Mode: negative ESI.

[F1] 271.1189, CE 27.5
[71.0138,20] <C3H3O2->
[137.0973,39] <C9H13O->
[163.1130,33] <C11H15O->
[165.1287,21] <C11H17O->
[181.0872,100] <C10H13O3->
[183.1392,19] <C11H19O2->
[209.1185,33] <C12H17O3->
[253.1087,22] <C13H17O5->
[271.1191,89] <C13H19O6- (precursor)>
Likely formula C13H20O6 ([M-H]-, ion C13H19O6-).

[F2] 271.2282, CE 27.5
[223.2077,5] <C15H27O->
[225.2227,82] <C15H29O->
[271.2283,100] <C16H31O3- (precursor)>
Composition C16H31O3-; not identified further.

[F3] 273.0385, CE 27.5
[78.9590,100] <O3P->
[96.9696,5] <H2O4P->
[110.9854,72] <CH4O4P->
[241.0123,20] <C6H10O8P->
[273.0385,81] <C7H14O9P- (precursor)>
Likely formula C7H15O9P ([M-H]-, ion C7H14O9P-).
Candidates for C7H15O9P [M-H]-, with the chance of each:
- COP(=O)(O)OC1C(O)C(O)C(O)C(O)C1O, p=0.47
- COP(=O)(O)OC1OC(CO)C(O)C(O)C1O, p=0.13
- COP(=O)(O)OCC1OC(O)C(O)C(O)C1O, p=0.04
- not listed, p=0.36

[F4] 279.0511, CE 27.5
[59.0138,100] <C2H3O2->
[87.0087,31] <C3H3O3->
[103.0037,31] <C3H3O4->
[130.9986,17] <C4H3O5->
[147.0453,38] <C9H7O2->
Likely formula C13H12O7 ([M-H]-, ion C13H11O7-).
Candidates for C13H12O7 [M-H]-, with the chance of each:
- O=C(C=Cc1ccccc1)OC(=O)C(O)C(O)C(=O)O, p=0.18
- 2-hydroxy-3-(3-phenylprop-2-enoyloxy)butanedioic acid, O=C(C=Cc1ccccc1)OC(C(=O)O)C(O)C(=O)O (in silico), p=0.03
- not listed, p=0.79

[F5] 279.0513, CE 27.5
[59.0139,10] <C2H3O2->
[71.0138,26] <C3H3O2->
[87.0088,11] <C3H3O3->
[89.0245,4] <C3H5O3->
[112.9885,8] <C4HO4->
[115.0038,50] <C4H3O4->
[119.0503,54] <C8H7O->
[133.0145,88] <C4H5O5->
[147.0455,100] <C9H7O2->
[163.0404,41] <C9H7O3->
Likely formula C13H12O7 ([M-H]-, ion C13H11O7-). Likely class: Cinnamic acids and derivatives.
Candidates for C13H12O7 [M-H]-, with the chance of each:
- 2-(p-coumaroyl)malic acid, O=C(O)CC(OC(=O)C=Cc1ccc(O)cc1)C(=O)O, p=0.45
- not listed, p=0.55

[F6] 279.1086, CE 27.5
[59.0139,77] <C2H3O2->
[71.0138,32] <C3H3O2->
[71.0504,10] <C4H7O->
[85.0297,9] <C4H5O2->
[89.0244,36] <C3H5O3->
[99.0451,23] <C5H7O2->
[101.0244,21] <C4H5O3->
[113.0247,13] <C5H5O3->
[117.0559,46] <C5H9O3->
[119.0349,10] <C4H7O4->
[279.1090,100] <C11H19O8- (precursor)>
Likely formula C11H20O8 ([M-H]-, ion C11H19O8-).

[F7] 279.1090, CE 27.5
[59.0139,100] <C2H3O2->
[71.0139,46] <C3H3O2->
[85.0296,10] <C4H5O2->
[89.0245,50] <C3H5O3->
[95.0139,6] <C5H3O2->
[99.0451,10] <C5H7O2->
[101.0246,22] <C4H5O3->
[113.0247,19] <C5H5O3->
[117.0560,8] <C5H9O3->
[119.0351,21] <C4H7O4->
[179.0565,6] <C6H11O6->
[279.1093,37] <C11H19O8- (precursor)>
Likely formula C11H20O8 ([M-H]-, ion C11H19O8-).

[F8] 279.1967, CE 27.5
[59.0139,6] <C2H3O2->
[107.0868,30] <C8H11->
[122.1354,4]
[134.8950,5]
[136.8921,5]
[156.8324,3]
[171.1029,52] <C9H15O3->
[206.8467,4]
[217.1964,5] <C16H25->
[261.1865,100] <C17H25O2->
[261.2118,6]
[279.1965,40] <C17H27O3- (precursor)>
Composition C17H27O3-; not identified further. Likely class: Fatty Acyls.

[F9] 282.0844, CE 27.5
[107.0363,6] <C4H3N4->
[108.0205,8] <C4H2N3O->
[126.0308,10] <C4H4N3O2->
[133.0156,39]
[150.0422,100] <C5H4N5O- (piece *n1cnc2c(O)nc(=N)[nH]c21)>
[282.0846,23] <C10H12N5O5- (precursor)>
Neutral formula C10H13N5O5 ([M-H]-); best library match Guanosine, SMILES N=c1nc(O)c2ncn(C3OC(CO)C(O)C3O)c2[nH]1. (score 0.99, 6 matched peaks).

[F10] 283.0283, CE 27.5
[73.0117,8] <C3H5S->
[90.9859,100] <C2H3O2S->
[117.0016,9] <C4H5O2S->
[119.0502,7] <C8H7O->
[121.0296,30] <C7H5O2->
[160.9912,12] <C5H5O4S->
Likely formula C12H12O6S ([M-H]-, ion C12H11O6S-). Likely class: Benzene and substituted derivatives.

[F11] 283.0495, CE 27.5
[58.9962,26] <C2H3S->
[59.0139,15] <C2H3O2->
[71.0138,12] <C3H3O2->
[85.0297,7] <C4H5O2->
[87.0088,10] <C3H3O3->
[89.0248,6] <C3H5O3->
[101.0245,7] <C4H5O3->
[102.9860,100] <C3H3O2S->
[113.0247,5] <C5H5O3->
[161.0457,5] <C6H9O5->
[249.0621,7] <C9H13O8->
[283.0496,24] <C9H15O8S- (precursor)>
Likely formula C9H16O8S ([M-H]-, ion C9H15O8S-).
Candidates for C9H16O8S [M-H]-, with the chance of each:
- O=C(O)C(CS)OC1OC(CO)C(O)C(O)C1O (in silico), p=0.19
- O=C(O)C1(S)CC(O)C(O)C(C(O)C(O)CO)O1, p=0.04
- not listed, p=0.77

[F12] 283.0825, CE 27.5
[59.0138,4]
[71.0139,5] <C3H3O2->
[75.0087,4] <C2H3O3->
[121.0295,100] <C7H5O2->
[143.0351,3]
[161.0457,6] <C6H9O5->
[283.0824,6] <C13H15O7- (precursor)>
Likely formula C13H16O7 ([M-H]-, ion C13H15O7-).

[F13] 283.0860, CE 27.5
[96.9602,100] <HO4S->
[121.0295,4] <C7H5O2->
[157.1234,14] <C9H17O2->
[185.1185,5] <C10H17O3->
[203.1293,47] <C10H19O4->
[237.0805,4] <C9H17O5S->
[265.0752,8] <C10H17O6S->
[283.0859,45] <C10H19O7S- (precursor)>
Likely formula C10H20O7S ([M-H]-, ion C10H19O7S-).

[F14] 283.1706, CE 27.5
[59.0139,8] <C2H3O2->
[107.0503,98] <C7H7O->
[163.1130,100] <C11H15O->
[201.0256,4]
[283.1707,64] <C19H23O2- (precursor)>
Likely formula C19H24O2 ([M-H]-, ion C19H23O2-). Likely class: Benzene and substituted derivatives.
Candidates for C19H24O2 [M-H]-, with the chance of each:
- Cc1ccc(O)c(Cc2cc(C)cc(C(C)(C)C)c2O)c1, p=0.39
- 3-butyl-2-[(2-hydroxy-5-methylphenyl)methyl]-4-methylphenol, CCCCc1c(C)ccc(O)c1Cc1cc(C)ccc1O, p=0.03
- not listed, p=0.58

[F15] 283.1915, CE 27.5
[59.0139,35] <C2H3O2->
[127.0765,100] <C7H11O2->
[155.1082,3]
[173.1184,56] <C9H17O3->
[201.0263,13]
[283.1923,22] <C16H27O4- (precursor)>
Likely formula C16H28O4 ([M-H]-, ion C16H27O4-).

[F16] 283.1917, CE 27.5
[57.0346,5] <C3H5O->
[59.0139,21] <C2H3O2->
[97.0658,19] <C6H9O->
[123.0816,16] <C8H11O->
[125.0972,100] <C8H13O->
[141.0917,3]
[169.0869,4] <C9H13O3->
[187.0977,3]
[201.0258,12]
[283.1922,27] <C16H27O4- (precursor)>
Likely formula C16H28O4 ([M-H]-, ion C16H27O4-).

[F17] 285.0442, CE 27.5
[59.0139,23] <C2H3O2->
[119.0504,83] <C8H7O->
[120.9967,100] <C3H5O3S->
[163.0410,8] <C9H7O3->
[285.0406,4]
Likely formula C12H14O6S ([M-H]-, ion C12H13O6S-).

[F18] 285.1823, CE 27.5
[59.0139,100] <C2H3O2->
[83.0503,7] <C5H7O->
[225.1614,15] <C12H21N2O2->
Composition C14H25N2O4-; not identified further.
Candidates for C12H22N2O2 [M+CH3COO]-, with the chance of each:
- 1,8-diazacyclotetradecane-2,7-dione, O=C1CCCCC(=O)NCCCCCCN1, p=0.22
- not listed, p=0.78

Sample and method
Organism listed for the study: Crataegus pinnatifida
Mass spectrometer: Q Exactive
Project: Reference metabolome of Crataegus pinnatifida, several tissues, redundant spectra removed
